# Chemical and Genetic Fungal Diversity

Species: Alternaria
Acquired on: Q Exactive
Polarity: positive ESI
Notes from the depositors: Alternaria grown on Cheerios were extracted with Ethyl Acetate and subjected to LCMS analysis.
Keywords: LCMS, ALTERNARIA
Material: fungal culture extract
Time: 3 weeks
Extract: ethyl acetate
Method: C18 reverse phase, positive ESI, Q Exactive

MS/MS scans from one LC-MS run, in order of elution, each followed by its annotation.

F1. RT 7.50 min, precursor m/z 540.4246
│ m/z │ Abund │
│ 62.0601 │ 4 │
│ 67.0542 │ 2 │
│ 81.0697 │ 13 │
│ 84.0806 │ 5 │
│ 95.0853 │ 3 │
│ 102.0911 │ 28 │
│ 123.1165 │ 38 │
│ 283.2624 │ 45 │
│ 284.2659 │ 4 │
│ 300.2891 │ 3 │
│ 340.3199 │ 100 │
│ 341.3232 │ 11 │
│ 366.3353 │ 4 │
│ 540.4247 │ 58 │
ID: The ion is C31H58NO6+. Likely class: Fatty Acyls.
Fragment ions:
- 540.4247 C31H58NO6+ (precursor)
- 366.3353 C23H44NO2+ loss of C8H14O4
- 340.3199 C21H42NO2+
- 283.2624 C18H35O2+
- 123.1165 C9H15+
- 102.0911 C5H12NO+
- 84.0806 C5H10N+
- 81.0697 C6H9+
- 62.0601 C2H8NO+

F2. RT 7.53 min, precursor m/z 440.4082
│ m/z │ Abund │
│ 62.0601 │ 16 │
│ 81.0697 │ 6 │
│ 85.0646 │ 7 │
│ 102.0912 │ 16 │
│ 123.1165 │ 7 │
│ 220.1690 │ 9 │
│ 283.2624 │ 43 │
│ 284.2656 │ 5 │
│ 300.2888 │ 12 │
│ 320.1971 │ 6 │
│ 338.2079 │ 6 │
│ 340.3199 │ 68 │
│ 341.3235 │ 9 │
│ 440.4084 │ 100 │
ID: Likely formula C27H53NO3 ([M+H]+, ion C27H54NO3+).
Fragment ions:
- 440.4084 C27H54NO3+ (precursor)
- 340.3199 C21H42NO2+ loss of C6H12O
- 300.2888 C18H38NO2+ loss of C9H16O
- 283.2624 C18H35O2+ loss of C9H19NO
- 220.1690 C14H22NO+
- 123.1165 C9H15+
- 102.0912 C5H12NO+
- 85.0646 C5H9O+
- 81.0697 C6H9+
- 62.0601 C2H8NO+
Candidates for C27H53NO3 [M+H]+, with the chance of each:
- CCCCCCCCCCCCCCCC(=O)OCCN1C(C)(C)CC(O)CC1(C)C (in silico): 0.20
- none of these: 0.80

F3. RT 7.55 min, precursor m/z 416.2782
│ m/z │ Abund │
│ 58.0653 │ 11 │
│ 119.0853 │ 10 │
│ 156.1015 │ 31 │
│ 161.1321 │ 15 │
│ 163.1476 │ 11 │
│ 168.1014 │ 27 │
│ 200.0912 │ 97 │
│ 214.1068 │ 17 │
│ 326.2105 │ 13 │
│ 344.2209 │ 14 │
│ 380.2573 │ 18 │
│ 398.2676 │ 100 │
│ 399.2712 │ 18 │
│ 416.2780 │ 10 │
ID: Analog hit: a known compound | CCC(C)c1c(O)c(C(=O)C2C3C(C)CC(C)CC3C=CC2C2(C)OC2C)c(O)n1C | [M+H]+ | delta -14.0157 | -CH2. Formula C25H37NO4, [M+H]+. Likely change: one CH2 fewer (demethylated form or lower homolog). The scaffold is a hypothesis.
Fragment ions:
- 416.2780 C25H38NO4+ (precursor)
- 398.2676 C25H36NO3+ loss of H2O
- 380.2573 C25H34NO2+ loss of 2 H2O
- 344.2209 C21H30NO3+ loss of C4H8O
- 326.2105 C21H28NO2+ loss of C4H10O2
- 214.1068 C10H16NO4+
- 200.0912 C9H14NO4+
- 168.1014 C9H14NO2+
- 163.1476 C12H19+
- 161.1321 C12H17+
- 156.1015 C8H14NO2+
- 119.0853 C9H11+

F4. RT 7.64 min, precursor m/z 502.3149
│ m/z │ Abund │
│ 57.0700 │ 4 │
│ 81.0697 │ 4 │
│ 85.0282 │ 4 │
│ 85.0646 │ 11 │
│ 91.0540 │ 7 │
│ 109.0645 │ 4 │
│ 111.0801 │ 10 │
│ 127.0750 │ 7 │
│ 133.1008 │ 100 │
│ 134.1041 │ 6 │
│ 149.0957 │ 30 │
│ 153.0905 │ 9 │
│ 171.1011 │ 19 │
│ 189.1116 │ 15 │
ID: Level 3: C29H40O6 | [M+NH4]+ | CCCc1ccc(C2OC(C(O)CO)C3OC(c4ccc(CCC)cc4)OC(CCC)C3O2)cc1 or isomer. Compound class: Benzenoids > Benzene and substituted derivatives.
Fragment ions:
- 189.1116 C9H17O4+
- 171.1011 C9H15O3+
- 153.0905 C9H13O2+
- 149.0957 C10H13O+
- 133.1008 C10H13+
- 109.0645 C7H9O+
- 91.0540 C7H7+
- 85.0646 C5H9O+

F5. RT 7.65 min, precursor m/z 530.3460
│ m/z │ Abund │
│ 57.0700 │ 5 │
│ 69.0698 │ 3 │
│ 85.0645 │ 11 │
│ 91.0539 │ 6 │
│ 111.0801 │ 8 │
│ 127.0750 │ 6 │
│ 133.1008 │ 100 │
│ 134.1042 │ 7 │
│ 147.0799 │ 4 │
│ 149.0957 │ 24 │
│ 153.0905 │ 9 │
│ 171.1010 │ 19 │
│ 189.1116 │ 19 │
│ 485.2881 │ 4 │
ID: The ion is C31H48NO6+. Likely class: Benzene and substituted derivatives.
Fragment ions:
- 189.1116 C9H17O4+
- 171.1010 C9H15O3+
- 153.0905 C9H13O2+
- 149.0957 C10H13O+
- 133.1008 C10H13+
- 127.0750 C7H11O2+
- 111.0801 C7H11O+
- 91.0539 C7H7+
- 85.0645 C5H9O+
- 57.0700 C4H9+

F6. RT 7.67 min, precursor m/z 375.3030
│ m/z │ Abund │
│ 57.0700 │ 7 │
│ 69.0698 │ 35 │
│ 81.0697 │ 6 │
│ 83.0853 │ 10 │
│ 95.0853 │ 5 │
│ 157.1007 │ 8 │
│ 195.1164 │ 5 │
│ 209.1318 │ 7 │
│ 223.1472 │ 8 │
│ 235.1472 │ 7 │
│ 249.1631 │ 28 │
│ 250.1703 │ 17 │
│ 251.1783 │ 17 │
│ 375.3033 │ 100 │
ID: The ion is C28H39+.
Fragment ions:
- 375.3033 C28H39+ (precursor)
- 251.1783 C19H23+ loss of C9H16
- 250.1703 C19H22+•
- 249.1631 C19H21+ loss of C9H18
- 235.1472 C18H19+ loss of C10H20
- 223.1472 C17H19+ loss of C11H20
- 209.1318 C16H17+ loss of C12H22
- 195.1164 C15H15+ loss of C13H24
- 157.1007 C12H13+
- 95.0853 C7H11+
- 83.0853 C6H11+
- 81.0697 C6H9+
- 69.0698 C5H9+
- 57.0700 C4H9+

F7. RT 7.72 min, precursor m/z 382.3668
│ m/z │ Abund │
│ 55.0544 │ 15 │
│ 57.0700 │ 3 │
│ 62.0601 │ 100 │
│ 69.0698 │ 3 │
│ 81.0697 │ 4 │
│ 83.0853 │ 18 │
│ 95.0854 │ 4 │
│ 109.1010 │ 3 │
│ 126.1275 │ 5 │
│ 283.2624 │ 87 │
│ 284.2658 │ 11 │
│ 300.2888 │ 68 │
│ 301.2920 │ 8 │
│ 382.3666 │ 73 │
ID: Fragments are those of a N-acylethanolamine. Mass fits NAE 22:1, C24H47NO2, as [M+H]+.
Fragment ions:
- 382.3666 C24H48NO2+ (precursor)
- 300.2888 C18H38NO2+ loss of C6H10
- 283.2624 C18H35O2+ loss of C6H13N
- 126.1275 C8H16N+
- 95.0854 C7H11+
- 83.0853 C6H11+
- 81.0697 C6H9+
- 62.0601 C2H8NO+
- 55.0544 C4H7+

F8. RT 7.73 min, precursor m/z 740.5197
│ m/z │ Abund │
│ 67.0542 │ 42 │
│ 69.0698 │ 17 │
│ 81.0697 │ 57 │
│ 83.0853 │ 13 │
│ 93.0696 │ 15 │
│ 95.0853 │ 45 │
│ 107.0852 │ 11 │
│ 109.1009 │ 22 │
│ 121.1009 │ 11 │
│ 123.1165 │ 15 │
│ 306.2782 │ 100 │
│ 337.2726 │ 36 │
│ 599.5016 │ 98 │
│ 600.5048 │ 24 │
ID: [M+H]+ of PE 36:4, C41H74NO8P (rule-based lipid annotation). Only the total of carbons and double bonds is known.
Fragment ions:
- 599.5016 C39H67O4+ loss of C2H8NO4P
- 337.2726 C21H37O3+
- 306.2782 C20H36NO+
- 123.1165 C9H15+
- 109.1009 C8H13+
- 107.0852 C8H11+
- 95.0853 C7H11+
- 93.0696 C7H9+
- 83.0853 C6H11+
- 81.0697 C6H9+
- 69.0698 C5H9+
- 67.0542 C5H7+

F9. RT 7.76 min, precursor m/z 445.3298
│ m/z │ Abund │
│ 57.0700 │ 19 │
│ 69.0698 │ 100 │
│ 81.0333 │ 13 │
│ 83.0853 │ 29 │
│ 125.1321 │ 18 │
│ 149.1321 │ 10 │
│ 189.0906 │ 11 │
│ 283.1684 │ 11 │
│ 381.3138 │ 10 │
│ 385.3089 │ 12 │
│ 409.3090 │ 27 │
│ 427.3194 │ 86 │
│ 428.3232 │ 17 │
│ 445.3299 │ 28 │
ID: The ion is C28H45O4+.
Fragment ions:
- 445.3299 C28H45O4+ (precursor)
- 427.3194 C28H43O3+ loss of H2O
- 409.3090 C28H41O2+ loss of 2 H2O
- 385.3089 C26H41O2+ loss of C2H4O2
- 381.3138 C27H41O+ loss of CH2O2 + H2O
- 189.0906 C12H13O2+
- 149.1321 C11H17+
- 125.1321 C9H17+
- 83.0853 C6H11+
- 81.0333 C5H5O+
- 69.0698 C5H9+
- 57.0700 C4H9+

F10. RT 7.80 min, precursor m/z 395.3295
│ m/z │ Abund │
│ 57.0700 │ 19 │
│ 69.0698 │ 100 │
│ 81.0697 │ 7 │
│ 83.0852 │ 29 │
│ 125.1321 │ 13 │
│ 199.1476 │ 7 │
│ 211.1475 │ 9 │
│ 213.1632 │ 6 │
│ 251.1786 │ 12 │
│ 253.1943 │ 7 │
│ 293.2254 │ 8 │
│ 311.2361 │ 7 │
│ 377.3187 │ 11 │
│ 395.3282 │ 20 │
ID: The ion is C28H43O+. Likely class: Steroids and steroid derivatives.
Fragment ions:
- 395.3282 C28H43O+ (precursor)
- 377.3187 C28H41+ loss of H2O
- 311.2361 C22H31O+ loss of C6H12
- 293.2254 C22H29+ loss of C6H14O
- 253.1943 C19H25+ loss of C9H18O
- 251.1786 C19H23+ loss of C9H20O
- 213.1632 C16H21+ loss of C12H22O
- 211.1475 C16H19+ loss of C12H24O
- 199.1476 C15H19+ loss of C13H24O
- 125.1321 C9H17+
- 83.0852 C6H11+
- 81.0697 C6H9+
- 69.0698 C5H9+
- 57.0700 C4H9+

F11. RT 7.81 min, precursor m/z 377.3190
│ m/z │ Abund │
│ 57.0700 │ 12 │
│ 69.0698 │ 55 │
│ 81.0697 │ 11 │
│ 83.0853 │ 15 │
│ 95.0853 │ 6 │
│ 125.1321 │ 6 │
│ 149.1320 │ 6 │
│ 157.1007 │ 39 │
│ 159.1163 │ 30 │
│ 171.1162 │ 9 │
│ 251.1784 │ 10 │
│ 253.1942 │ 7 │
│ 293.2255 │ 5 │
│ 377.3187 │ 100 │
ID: The ion is C28H41+.
Fragment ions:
- 377.3187 C28H41+ (precursor)
- 293.2255 C22H29+ loss of C6H12
- 253.1942 C19H25+ loss of C9H16
- 251.1784 C19H23+ loss of C9H18
- 171.1162 C13H15+
- 159.1163 C12H15+
- 157.1007 C12H13+
- 149.1320 C11H17+
- 125.1321 C9H17+
- 95.0853 C7H11+
- 83.0853 C6H11+
- 81.0697 C6H9+
- 69.0698 C5H9+
- 57.0700 C4H9+
Candidates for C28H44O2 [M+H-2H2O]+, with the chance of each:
- CC1=C(C=CC2=CCCC3(C)C2CCC3C(C)C=CC(C)C(C)C)CC(O)CC1O: 0.06
- CC(C)C(C)C=CC(C)C1CCC2C3=C(CCC21C)C1(C)CCC(O)CC1(O)C=C3 (in silico): 0.05
- none of these: 0.89

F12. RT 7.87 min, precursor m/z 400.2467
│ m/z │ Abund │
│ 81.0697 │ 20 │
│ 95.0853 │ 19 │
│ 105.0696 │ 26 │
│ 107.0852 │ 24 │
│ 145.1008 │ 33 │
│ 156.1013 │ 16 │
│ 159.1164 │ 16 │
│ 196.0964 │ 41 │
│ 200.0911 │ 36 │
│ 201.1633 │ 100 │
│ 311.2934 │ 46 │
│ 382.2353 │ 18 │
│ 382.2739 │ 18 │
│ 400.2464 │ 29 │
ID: Likely formula C24H33NO4 ([M+H]+, ion C24H34NO4+).
Fragment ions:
- 400.2464 C24H34NO4+ (precursor)
- 382.2353 C24H32NO3+ loss of H2O
- 201.1633 C15H21+ loss of C9H13NO4
- 200.0911 C9H14NO4+
- 196.0964 C10H14NO3+
- 159.1164 C12H15+
- 156.1013 C8H14NO2+
- 145.1008 C11H13+
- 107.0852 C8H11+
- 105.0696 C8H9+
- 95.0853 C7H11+
- 81.0697 C6H9+
Candidates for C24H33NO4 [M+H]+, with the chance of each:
- CC=CC=CC1C=CC2CC(C)CCC2C1(C)C(=O)C1C(=O)NC(C(C)O)C1=O: 0.17
- CC=CC=CC1C=CC2CC(C)CCC2C1(C)C(=O)C1=C(O)C(CO)N(C)C1=O (in silico): 0.07
- none of these: 0.76

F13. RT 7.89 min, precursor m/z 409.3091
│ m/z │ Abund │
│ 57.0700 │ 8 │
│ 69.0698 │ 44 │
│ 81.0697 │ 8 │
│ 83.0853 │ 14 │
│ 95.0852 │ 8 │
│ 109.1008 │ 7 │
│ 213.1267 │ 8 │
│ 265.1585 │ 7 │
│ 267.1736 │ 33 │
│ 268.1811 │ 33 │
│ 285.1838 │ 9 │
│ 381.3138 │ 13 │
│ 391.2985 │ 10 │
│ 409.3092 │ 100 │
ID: Ion formula probably C28H41O2+. Likely class: Steroids and steroid derivatives.
Fragment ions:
- 409.3092 C28H41O2+ (precursor)
- 391.2985 C28H39O+ loss of H2O
- 381.3138 C27H41O+ loss of CO
- 285.1838 C19H25O2+ loss of C9H16
- 268.1811 C19H24O+•
- 267.1736 C19H23O+ loss of C9H18O
- 265.1585 C19H21O+ loss of C9H20O
- 213.1267 C15H17O+ loss of C13H24O
- 109.1008 C8H13+
- 95.0852 C7H11+
- 83.0853 C6H11+
- 81.0697 C6H9+
- 69.0698 C5H9+
- 57.0700 C4H9+

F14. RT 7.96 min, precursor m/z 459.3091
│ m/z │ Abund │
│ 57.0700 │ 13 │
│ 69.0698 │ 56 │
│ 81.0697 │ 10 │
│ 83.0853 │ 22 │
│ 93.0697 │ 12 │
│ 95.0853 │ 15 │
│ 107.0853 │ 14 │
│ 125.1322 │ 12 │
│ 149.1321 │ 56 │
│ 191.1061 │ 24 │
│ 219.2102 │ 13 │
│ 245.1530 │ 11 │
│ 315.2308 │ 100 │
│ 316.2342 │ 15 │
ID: The ion is C28H43O5+. Likely class: Prenol lipids.
Fragment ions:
- 315.2308 C21H31O2+ loss of C7H12O3
- 245.1530 C16H21O2+
- 219.2102 C16H27+
- 191.1061 C12H15O2+
- 149.1321 C11H17+
- 125.1322 C9H17+
- 107.0853 C8H11+
- 95.0853 C7H11+
- 93.0697 C7H9+
- 83.0853 C6H11+
- 81.0697 C6H9+
- 69.0698 C5H9+
- 57.0700 C4H9+

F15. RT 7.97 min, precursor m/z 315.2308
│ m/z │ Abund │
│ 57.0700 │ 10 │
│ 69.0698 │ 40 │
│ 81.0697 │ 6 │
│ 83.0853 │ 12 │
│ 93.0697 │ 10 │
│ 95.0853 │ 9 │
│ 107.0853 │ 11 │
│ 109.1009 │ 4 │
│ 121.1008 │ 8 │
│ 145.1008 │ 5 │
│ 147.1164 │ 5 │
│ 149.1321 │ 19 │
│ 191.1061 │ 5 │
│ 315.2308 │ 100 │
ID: The ion is C21H31O2+.
Fragment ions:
- 315.2308 C21H31O2+ (precursor)
- 191.1061 C12H15O2+ loss of C9H16
- 149.1321 C11H17+ loss of C10H14O2
- 147.1164 C11H15+ loss of C10H16O2
- 145.1008 C11H13+ loss of C10H18O2
- 109.1009 C8H13+
- 107.0853 C8H11+
- 95.0853 C7H11+
- 93.0697 C7H9+
- 83.0853 C6H11+
- 81.0697 C6H9+
- 69.0698 C5H9+
- 57.0700 C4H9+

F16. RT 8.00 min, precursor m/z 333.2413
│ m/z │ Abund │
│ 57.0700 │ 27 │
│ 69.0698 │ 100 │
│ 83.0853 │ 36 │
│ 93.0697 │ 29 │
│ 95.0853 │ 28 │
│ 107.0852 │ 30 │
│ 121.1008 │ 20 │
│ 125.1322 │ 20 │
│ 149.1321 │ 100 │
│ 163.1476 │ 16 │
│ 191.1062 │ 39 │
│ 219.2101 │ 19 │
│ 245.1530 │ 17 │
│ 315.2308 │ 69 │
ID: The ion is C21H33O3+.
Fragment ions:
- 315.2308 C21H31O2+ loss of H2O
- 245.1530 C16H21O2+ loss of C5H12O
- 219.2101 C16H27+ loss of C5H6O3
- 191.1062 C12H15O2+ loss of C9H18O
- 163.1476 C12H19+ loss of C9H14O3
- 149.1321 C11H17+ loss of C10H16O3
- 125.1322 C9H17+
- 107.0852 C8H11+
- 95.0853 C7H11+
- 93.0697 C7H9+
- 83.0853 C6H11+
- 69.0698 C5H9+
- 57.0700 C4H9+
Candidates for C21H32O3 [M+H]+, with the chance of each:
- Demethylincisterol A3, CC(C)C(C)C=CC(C)C1CCC2C3=CC(=O)OC3(O)CCC21C: 0.32
- Fusariumin C, CCC(C)C(C)C=CC(C)C1CCC2=C(C(=O)O)C(=O)CCC21C: 0.05
- none of these: 0.63

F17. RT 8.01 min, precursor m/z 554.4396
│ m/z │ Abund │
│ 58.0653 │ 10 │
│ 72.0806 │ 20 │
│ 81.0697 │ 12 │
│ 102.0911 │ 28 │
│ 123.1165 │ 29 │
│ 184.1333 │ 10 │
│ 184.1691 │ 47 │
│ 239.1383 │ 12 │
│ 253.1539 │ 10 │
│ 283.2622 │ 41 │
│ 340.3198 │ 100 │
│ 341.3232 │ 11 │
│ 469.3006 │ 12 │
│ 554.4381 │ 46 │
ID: The ion is C32H60NO6+. Likely class: Fatty Acyls.
Fragment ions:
- 554.4381 C32H60NO6+ (precursor)
- 340.3198 C21H42NO2+
- 283.2622 C18H35O2+
- 184.1691 C11H22NO+
- 184.1333 C10H18NO2+
- 123.1165 C9H15+
- 102.0911 C5H12NO+
- 81.0697 C6H9+
- 72.0806 C4H10N+
- 58.0653 C3H8N+

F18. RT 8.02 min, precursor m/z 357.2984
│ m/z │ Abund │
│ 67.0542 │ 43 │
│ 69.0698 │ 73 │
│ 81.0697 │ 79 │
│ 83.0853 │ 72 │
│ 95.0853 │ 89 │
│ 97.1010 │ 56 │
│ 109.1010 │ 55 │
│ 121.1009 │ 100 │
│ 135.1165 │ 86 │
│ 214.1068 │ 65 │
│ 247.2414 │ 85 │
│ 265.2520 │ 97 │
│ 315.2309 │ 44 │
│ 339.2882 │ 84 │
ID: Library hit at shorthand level: MG 18:1 | C21H40O4 | [M+H]+. Double-bond position and branching are not determined. Class: monoacylglycerol.
Fragment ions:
- 339.2882 C21H39O3+ loss of H2O
- 265.2520 C18H33O+ loss of C3H8O3
- 247.2414 C18H31+ loss of C3H10O4
- 135.1165 C10H15+
- 109.1010 C8H13+
- 97.1010 C7H13+
- 95.0853 C7H11+
- 83.0853 C6H11+
- 81.0697 C6H9+
- 69.0698 C5H9+
- 67.0542 C5H7+

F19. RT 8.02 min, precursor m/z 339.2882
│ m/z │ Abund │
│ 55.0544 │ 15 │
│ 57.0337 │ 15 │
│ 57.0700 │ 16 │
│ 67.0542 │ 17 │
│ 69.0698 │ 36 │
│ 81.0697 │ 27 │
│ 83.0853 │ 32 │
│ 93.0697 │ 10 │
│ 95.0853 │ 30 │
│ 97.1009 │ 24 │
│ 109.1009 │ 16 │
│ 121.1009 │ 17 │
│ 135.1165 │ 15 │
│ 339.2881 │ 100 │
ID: The ion is C21H39O3+. Likely class: Glycerolipids.
Fragment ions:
- 339.2881 C21H39O3+ (precursor)
- 135.1165 C10H15+
- 109.1009 C8H13+
- 97.1009 C7H13+
- 95.0853 C7H11+
- 93.0697 C7H9+
- 83.0853 C6H11+
- 81.0697 C6H9+
- 69.0698 C5H9+
- 67.0542 C5H7+
- 57.0700 C4H9+
- 57.0337 C3H5O+
- 55.0544 C4H7+

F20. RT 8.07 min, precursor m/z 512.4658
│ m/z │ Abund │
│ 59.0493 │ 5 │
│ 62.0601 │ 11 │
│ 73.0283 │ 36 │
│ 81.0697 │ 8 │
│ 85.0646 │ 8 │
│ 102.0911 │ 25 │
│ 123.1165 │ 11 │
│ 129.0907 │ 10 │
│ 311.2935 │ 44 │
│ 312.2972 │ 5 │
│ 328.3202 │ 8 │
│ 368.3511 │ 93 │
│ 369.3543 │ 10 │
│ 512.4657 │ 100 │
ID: The ion is C31H62NO4+. Likely class: Fatty Acyls.
Fragment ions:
- 512.4657 C31H62NO4+ (precursor)
- 368.3511 C23H46NO2+ loss of C8H16O2
- 328.3202 C20H42NO2+ loss of C11H20O2
- 311.2935 C20H39O2+
- 129.0907 C7H13O2+
- 123.1165 C9H15+
- 102.0911 C5H12NO+
- 85.0646 C5H9O+
- 81.0697 C6H9+
- 73.0283 C3H5O2+
- 62.0601 C2H8NO+
- 59.0493 C3H7O+

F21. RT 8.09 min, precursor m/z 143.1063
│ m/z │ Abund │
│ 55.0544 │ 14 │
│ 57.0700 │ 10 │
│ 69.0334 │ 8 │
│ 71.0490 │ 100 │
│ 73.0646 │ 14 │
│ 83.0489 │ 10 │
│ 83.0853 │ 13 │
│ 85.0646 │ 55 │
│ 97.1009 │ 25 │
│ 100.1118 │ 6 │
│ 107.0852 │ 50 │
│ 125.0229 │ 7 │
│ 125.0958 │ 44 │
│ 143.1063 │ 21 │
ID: Likely formula C8H14O2 ([M+H]+, ion C8H15O2+).
Fragment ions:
- 143.1063 C8H15O2+ (precursor)
- 125.0958 C8H13O+ loss of H2O
- 107.0852 C8H11+ loss of 2 H2O
- 97.1009 C7H13+ loss of CH2O2
- 85.0646 C5H9O+ loss of C3H6O
- 83.0853 C6H11+ loss of C2H4O2
- 83.0489 C5H7O+ loss of C3H8O
- 73.0646 C4H9O+ loss of C4H6O
- 71.0490 C4H7O+ loss of C4H8O
- 69.0334 C4H5O+ loss of C4H10O
- 57.0700 C4H9+ loss of C4H6O2
- 55.0544 C4H7+ loss of C4H8O2

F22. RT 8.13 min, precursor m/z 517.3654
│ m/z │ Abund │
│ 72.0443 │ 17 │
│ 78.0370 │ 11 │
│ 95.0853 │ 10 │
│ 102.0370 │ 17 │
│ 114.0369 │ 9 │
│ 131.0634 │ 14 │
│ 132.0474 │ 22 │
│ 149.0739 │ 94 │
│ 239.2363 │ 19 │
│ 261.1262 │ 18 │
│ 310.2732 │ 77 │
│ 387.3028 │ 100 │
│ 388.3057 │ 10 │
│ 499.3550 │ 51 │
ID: Likely formula C27H52N2O5S ([M+H]+, ion C27H53N2O5S+). Likely class: Fatty Acyls.
Fragment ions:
- 499.3550 C27H51N2O4S+ loss of H2O
- 387.3028 C21H43N2O2S+ loss of C6H10O3
- 310.2732 C19H36NO2+
- 239.2363 C16H31O+
- 149.0739 C5H13N2OS+
- 132.0474 C5H10NOS+
- 131.0634 C5H11N2S+
- 114.0369 C5H8NS+
- 102.0370 C4H8NS+
- 95.0853 C7H11+
- 78.0370 C2H8NS+
- 72.0443 C3H6NO+
Candidates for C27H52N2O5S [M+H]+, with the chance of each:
- CCCCCCCCCCCCCCCC(=O)SCCNC(=O)CCNC(=O)C(O)C(C)(C)CO (in silico): 0.14
- CC(C)CCCCCCCCCCCCC(=O)SCCNC(=O)CCNC(=O)C(O)C(C)(C)CO (in silico): 0.03
- none of these: 0.83

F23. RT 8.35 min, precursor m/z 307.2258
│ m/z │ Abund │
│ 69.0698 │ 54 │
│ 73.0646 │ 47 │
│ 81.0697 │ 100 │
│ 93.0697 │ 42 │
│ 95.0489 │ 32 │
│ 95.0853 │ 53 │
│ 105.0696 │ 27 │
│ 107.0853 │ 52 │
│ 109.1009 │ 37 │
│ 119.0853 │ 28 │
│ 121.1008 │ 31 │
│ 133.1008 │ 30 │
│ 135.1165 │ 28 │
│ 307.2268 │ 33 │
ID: The ion is C19H31O3+.
Fragment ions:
- 307.2268 C19H31O3+ (precursor)
- 135.1165 C10H15+ loss of C9H16O3
- 133.1008 C10H13+ loss of C9H18O3
- 119.0853 C9H11+ loss of C10H20O3
- 109.1009 C8H13+ loss of C11H18O3
- 107.0853 C8H11+
- 105.0696 C8H9+
- 95.0853 C7H11+
- 95.0489 C6H7O+
- 93.0697 C7H9+
- 81.0697 C6H9+
- 73.0646 C4H9O+
- 69.0698 C5H9+

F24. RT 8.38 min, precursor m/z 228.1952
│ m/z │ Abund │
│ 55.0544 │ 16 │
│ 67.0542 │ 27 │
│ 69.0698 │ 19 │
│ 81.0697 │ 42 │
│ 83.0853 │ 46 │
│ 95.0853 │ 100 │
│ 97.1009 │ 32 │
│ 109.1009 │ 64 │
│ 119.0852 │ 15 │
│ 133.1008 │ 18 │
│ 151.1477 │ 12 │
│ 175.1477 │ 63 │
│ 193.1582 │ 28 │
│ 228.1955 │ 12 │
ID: The ion is C13H26NO2+. Likely class: Fatty Acyls.
Fragment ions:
- 228.1955 C13H26NO2+ (precursor)
- 193.1582 C13H21O+ loss of H2O + NH3
- 175.1477 C13H19+ loss of 2 H2O + NH3
- 151.1477 C11H19+ loss of C2H7NO2
- 133.1008 C10H13+ loss of C3H13NO2
- 119.0852 C9H11+ loss of C4H15NO2
- 109.1009 C8H13+ loss of C5H13NO2
- 97.1009 C7H13+ loss of C6H13NO2
- 95.0853 C7H11+ loss of C6H15NO2
- 83.0853 C6H11+ loss of C7H15NO2
- 81.0697 C6H9+ loss of C7H17NO2
- 69.0698 C5H9+ loss of C8H17NO2
- 67.0542 C5H7+ loss of C8H19NO2
- 55.0544 C4H7+ loss of C9H19NO2

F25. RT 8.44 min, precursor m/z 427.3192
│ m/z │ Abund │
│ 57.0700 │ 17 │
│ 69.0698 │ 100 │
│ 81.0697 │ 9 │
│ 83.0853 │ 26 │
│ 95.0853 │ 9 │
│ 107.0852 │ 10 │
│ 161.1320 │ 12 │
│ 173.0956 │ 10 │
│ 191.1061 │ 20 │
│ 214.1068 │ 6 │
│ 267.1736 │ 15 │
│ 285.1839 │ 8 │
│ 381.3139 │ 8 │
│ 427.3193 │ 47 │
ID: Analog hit: Ergosterol peroxide | CC(C)C(C)C=CC(C)C1CCC2C1(C)CCC1C23C=CC2(CC(O)CCC12C)OO3 | [M+H]+ | delta -2.0157 | -H2. Formula C28H42O3, [M+H]+. The link is tentative.
Fragment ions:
- 427.3193 C28H43O3+ (precursor)
- 267.1736 C19H23O+ loss of C9H20O2
- 191.1061 C12H15O2+
- 173.0956 C12H13O+
- 161.1320 C12H17+
- 107.0852 C8H11+
- 95.0853 C7H11+
- 83.0853 C6H11+
- 81.0697 C6H9+
- 69.0698 C5H9+
- 57.0700 C4H9+

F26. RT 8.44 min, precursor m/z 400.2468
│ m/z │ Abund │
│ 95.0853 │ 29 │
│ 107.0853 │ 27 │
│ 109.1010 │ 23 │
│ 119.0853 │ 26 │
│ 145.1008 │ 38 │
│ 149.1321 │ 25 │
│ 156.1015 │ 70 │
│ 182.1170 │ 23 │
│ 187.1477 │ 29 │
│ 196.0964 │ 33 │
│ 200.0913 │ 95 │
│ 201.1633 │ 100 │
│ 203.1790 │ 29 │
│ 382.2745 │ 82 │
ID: Likely formula C24H33NO4 ([M+H]+, ion C24H34NO4+).
Fragment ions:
- 203.1790 C15H23+ loss of C9H11NO4
- 201.1633 C15H21+ loss of C9H13NO4
- 200.0913 C9H14NO4+
- 196.0964 C10H14NO3+
- 187.1477 C14H19+
- 182.1170 C10H16NO2+
- 156.1015 C8H14NO2+
- 149.1321 C11H17+
- 145.1008 C11H13+
- 119.0853 C9H11+
- 109.1010 C8H13+
- 107.0853 C8H11+
- 95.0853 C7H11+
Candidates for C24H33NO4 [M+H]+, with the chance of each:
- CC=CC=CC1C=CC2CC(C)CCC2C1(C)C(=O)C1C(=O)NC(C(C)O)C1=O: 0.17
- CC=CC=CC1C=CC2CC(C)CCC2C1(C)C(=O)C1=C(O)C(CO)N(C)C1=O (in silico): 0.07
- none of these: 0.76

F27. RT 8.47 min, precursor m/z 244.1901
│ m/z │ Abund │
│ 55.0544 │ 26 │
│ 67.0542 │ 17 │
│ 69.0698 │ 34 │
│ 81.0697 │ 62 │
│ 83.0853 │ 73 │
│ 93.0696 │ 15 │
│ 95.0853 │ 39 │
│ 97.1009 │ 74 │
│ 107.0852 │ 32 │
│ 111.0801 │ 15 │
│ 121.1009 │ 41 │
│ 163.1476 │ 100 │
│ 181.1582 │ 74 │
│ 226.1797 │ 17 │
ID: Level 3: related to the [M+H]+ ion of Brassylic acid, O=C(O)CCCCCCCCCCCC(=O)O, with +HN -O (-0.9840 Da). So [M+H]+ of C13H25NO3. Most simply O replaced by NH (such as acid to amide), position undetermined. Treat the relationship as a lead only.
Fragment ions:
- 226.1797 C13H24NO2+ loss of H2O
- 181.1582 C12H21O+ loss of CH5NO2
- 163.1476 C12H19+ loss of CH7NO3
- 111.0801 C7H11O+ loss of C6H15NO2
- 107.0852 C8H11+ loss of C5H15NO3
- 97.1009 C7H13+ loss of C6H13NO3
- 95.0853 C7H11+ loss of C6H15NO3
- 93.0696 C7H9+ loss of C6H17NO3
- 83.0853 C6H11+ loss of C7H15NO3
- 81.0697 C6H9+ loss of C7H17NO3
- 69.0698 C5H9+ loss of C8H17NO3
- 67.0542 C5H7+ loss of C8H19NO3
- 55.0544 C4H7+ loss of C9H19NO3

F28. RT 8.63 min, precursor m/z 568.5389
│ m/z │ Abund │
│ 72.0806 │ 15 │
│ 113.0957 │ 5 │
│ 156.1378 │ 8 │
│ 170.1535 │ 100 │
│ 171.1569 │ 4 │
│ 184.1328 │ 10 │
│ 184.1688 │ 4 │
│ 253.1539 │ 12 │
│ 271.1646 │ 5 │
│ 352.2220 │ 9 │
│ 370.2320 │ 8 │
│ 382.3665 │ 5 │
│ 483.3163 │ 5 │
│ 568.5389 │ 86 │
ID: Ion formula probably C34H70N3O3+. This ion alone may not settle the call.
Fragment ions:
- 568.5389 C34H70N3O3+ (precursor)
- 382.3665 C24H48NO2+ loss of C10H22N2O
- 184.1688 C11H22NO+
- 184.1328 C10H18NO2+
- 170.1535 C10H20NO+
- 156.1378 C9H18NO+
- 113.0957 C7H13O+
- 72.0806 C4H10N+

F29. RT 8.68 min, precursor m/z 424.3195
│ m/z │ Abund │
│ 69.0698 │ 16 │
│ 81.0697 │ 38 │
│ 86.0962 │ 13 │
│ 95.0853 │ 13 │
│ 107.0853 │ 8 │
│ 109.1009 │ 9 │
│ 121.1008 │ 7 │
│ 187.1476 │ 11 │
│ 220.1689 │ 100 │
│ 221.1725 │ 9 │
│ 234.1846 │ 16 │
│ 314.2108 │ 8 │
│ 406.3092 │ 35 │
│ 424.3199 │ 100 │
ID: The ion is C28H42NO2+.
Fragment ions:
- 424.3199 C28H42NO2+ (precursor)
- 406.3092 C28H40NO+ loss of H2O
- 314.2108 C20H28NO2+ loss of C8H14
- 234.1846 C15H24NO+ loss of C13H18O
- 220.1689 C14H22NO+
- 187.1476 C14H19+
- 109.1009 C8H13+
- 107.0853 C8H11+
- 95.0853 C7H11+
- 86.0962 C5H12N+
- 81.0697 C6H9+
- 69.0698 C5H9+

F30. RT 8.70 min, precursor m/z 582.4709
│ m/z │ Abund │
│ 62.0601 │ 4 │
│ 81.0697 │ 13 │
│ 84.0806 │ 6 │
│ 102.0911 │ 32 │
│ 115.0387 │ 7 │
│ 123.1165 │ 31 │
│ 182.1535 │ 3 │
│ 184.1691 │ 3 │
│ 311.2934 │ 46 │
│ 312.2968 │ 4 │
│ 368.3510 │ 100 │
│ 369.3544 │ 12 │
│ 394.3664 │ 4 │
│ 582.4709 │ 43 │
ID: The ion is C34H64NO6+.
Fragment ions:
- 582.4709 C34H64NO6+ (precursor)
- 394.3664 C25H48NO2+ loss of C9H16O4
- 368.3510 C23H46NO2+
- 311.2934 C20H39O2+
- 123.1165 C9H15+
- 115.0387 C5H7O3+
- 102.0911 C5H12NO+
- 84.0806 C5H10N+
- 81.0697 C6H9+
